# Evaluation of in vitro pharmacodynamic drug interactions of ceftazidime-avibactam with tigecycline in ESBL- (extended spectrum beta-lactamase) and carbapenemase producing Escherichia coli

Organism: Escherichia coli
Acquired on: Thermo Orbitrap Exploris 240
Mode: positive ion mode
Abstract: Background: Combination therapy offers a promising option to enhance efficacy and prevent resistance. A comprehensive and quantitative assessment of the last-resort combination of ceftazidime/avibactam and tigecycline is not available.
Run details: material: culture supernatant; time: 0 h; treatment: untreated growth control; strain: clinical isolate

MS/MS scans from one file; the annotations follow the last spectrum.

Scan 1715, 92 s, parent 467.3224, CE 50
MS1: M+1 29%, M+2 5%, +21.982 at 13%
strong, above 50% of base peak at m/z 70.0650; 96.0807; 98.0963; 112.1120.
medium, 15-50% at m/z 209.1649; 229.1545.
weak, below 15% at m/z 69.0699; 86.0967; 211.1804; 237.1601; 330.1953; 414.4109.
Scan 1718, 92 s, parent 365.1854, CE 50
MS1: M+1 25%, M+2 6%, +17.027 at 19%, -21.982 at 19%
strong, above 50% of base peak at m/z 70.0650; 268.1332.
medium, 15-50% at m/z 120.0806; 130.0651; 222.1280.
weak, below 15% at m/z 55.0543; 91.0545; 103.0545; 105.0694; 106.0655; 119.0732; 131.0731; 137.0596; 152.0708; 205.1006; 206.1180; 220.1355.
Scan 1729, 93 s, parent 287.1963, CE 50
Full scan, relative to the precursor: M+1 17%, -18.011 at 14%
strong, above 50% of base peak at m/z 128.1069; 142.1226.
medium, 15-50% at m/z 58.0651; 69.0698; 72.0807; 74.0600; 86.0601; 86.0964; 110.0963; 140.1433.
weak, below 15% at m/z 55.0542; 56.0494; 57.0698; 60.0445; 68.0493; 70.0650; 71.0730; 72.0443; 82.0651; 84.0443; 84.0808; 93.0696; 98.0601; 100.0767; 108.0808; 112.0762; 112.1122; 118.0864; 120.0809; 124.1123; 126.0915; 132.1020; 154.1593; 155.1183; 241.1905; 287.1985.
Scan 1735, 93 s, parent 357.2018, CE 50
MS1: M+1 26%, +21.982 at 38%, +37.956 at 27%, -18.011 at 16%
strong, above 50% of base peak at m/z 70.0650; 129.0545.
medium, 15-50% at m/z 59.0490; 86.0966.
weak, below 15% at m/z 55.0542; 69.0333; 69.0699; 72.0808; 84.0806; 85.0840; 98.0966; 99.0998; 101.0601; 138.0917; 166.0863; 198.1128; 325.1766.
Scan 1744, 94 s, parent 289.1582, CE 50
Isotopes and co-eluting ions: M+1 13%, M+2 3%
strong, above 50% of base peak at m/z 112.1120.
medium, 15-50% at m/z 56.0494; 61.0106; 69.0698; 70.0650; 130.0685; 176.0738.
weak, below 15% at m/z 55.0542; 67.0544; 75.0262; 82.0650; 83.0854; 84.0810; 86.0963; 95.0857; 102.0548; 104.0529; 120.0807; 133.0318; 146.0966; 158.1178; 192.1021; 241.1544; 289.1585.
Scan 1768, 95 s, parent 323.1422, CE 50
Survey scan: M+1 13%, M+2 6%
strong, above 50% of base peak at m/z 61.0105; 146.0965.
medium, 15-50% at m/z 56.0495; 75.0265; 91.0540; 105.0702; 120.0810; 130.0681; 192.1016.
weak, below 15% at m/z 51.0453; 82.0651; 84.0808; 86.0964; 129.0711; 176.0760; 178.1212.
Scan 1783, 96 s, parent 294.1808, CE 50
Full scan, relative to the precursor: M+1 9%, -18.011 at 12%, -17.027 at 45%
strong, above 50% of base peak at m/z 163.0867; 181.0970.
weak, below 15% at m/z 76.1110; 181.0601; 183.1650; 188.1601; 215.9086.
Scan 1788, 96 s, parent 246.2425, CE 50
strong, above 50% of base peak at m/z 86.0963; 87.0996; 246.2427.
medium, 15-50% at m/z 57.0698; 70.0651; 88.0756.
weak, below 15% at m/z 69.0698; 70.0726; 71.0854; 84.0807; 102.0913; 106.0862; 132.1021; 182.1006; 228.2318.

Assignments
1715 (467.3224): Ion C24H43N4O5+; neutral C24H42N4O5, RDBE 6; structure open.
Assigned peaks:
  69.0699: C5H9+
  70.0650: C4H8N+
  86.0967: C5H12N+
  96.0807: C6H10N+
  98.0963: C6H12N+
  112.1120: C7H14N+
  209.1649: C12H21N2O+
  211.1804: C12H23N2O+
  229.1545: C11H21N2O3+
  237.1601: C13H21N2O2+
1718 (365.1854): C22H25N2O3+; most likely C22H24N2O3 as [M+H]+. No structure assigned. Likely class: Carboxylic acids and derivatives. (p = 0.76).
Assigned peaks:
  70.0650: C4H8N+
  91.0545: C7H7+
  103.0545: C8H7+
  105.0694: C8H9+
  120.0806: C8H10N+
  130.0651: C9H8N+
  137.0596: C8H9O2+
  152.0708: C8H10NO2+
  206.1180: C12H16NO2+
  222.1280: C16H16N+
  268.1332: C17H18NO2+ (loss of C5H7NO)
1729 (287.1963): C14H27N2O4+; most likely C14H26N2O4 as [M+H]+. No structure assigned.
Assigned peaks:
  55.0542: C4H7+
  56.0494: C3H6N+
  57.0698: C4H9+
  58.0651: C3H8N+
  68.0493: C4H6N+
  69.0698: C5H9+
  70.0650: C4H8N+
  72.0443: C3H6NO+
  72.0807: C4H10N+
  74.0600: C3H8NO+
  82.0651: C5H8N+
  84.0443: C4H6NO+
  84.0808: C5H10N+
  86.0601: C4H8NO+
  86.0964: C5H12N+
  108.0808: C7H10N+
  110.0963: C7H12N+
  112.1122: C7H14N+
  118.0864: C5H12NO2+
  120.0809: C8H10N+
  124.1123: C8H14N+
  126.0915: C7H12NO+
  128.1069: C7H14NO+
  140.1433: C9H18N+
  142.1226: C8H16NO+
  154.1593: C10H20N+
  155.1183: C8H15N2O+
  287.1985: C14H27N2O4+ (precursor)
1735 (357.2018): C17H29N2O6+; most likely C17H28N2O6 as [M+H]+. No structure assigned. (p = 0.96).
Assigned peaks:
  55.0542: C4H7+
  59.0490: C3H7O+
  69.0699: C5H9+
  70.0650: C4H8N+
  72.0808: C4H10N+
  84.0806: C5H10N+
  86.0966: C5H12N+
  98.0966: C6H12N+
  101.0601: C5H9O2+
  129.0545: C6H9O3+
  138.0917: C8H12NO+
  166.0863: C9H12NO2+
  198.1128: C10H16NO3+
1744 (289.1582): Tentative composition C13H25N2O3S+. (p = 0.61).
Assigned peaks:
  56.0494: C3H6N+
  61.0106: C2H5S+
  69.0698: C5H9+
  70.0650: C4H8N+
  75.0262: C3H7S+
  86.0963: C5H12N+
  102.0548: C4H8NO2+
  104.0529: C4H10NS+
  112.1120: C7H14N+
  130.0685: C6H12NS+
  133.0318: C5H9O2S+
  146.0966: C10H12N+
  158.1178: C8H16NO2+
  176.0738: C7H14NO2S+
  192.1021: C11H14NO2+ (loss of C2H11NOS)
  289.1585: C13H25N2O3S+ (precursor)
1768 (323.1422): C16H23N2O3S+; most likely C16H22N2O3S as [M+H]+. No structure assigned. (p = 0.77).
Assigned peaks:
  56.0495: C3H6N+
  61.0105: C2H5S+
  75.0265: C3H7S+
  82.0651: C5H8N+
  84.0808: C5H10N+
  86.0964: C5H12N+
  91.0540: C7H7+
  105.0702: C8H9+
  120.0810: C8H10N+
  130.0681: C6H12NS+
  146.0965: C10H12N+
  192.1016: C11H14NO2+
1783 (294.1808): C15H24N3O3+; most likely C15H23N3O3 as [M+H]+. No structure assigned. (p = 0.75).
Assigned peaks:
  163.0867: C9H11N2O+
  181.0601: C8H9N2O3+
  181.0970: C9H13N2O2+
1788 (246.2425): Ion formula C14H32NO2+; adduct and structure open. Likely class: Fatty Acyls.
Assigned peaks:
  57.0698: C4H9+
  69.0698: C5H9+
  228.2318: C14H30NO+ (loss of H2O)
  246.2427: C14H32NO2+ (precursor)
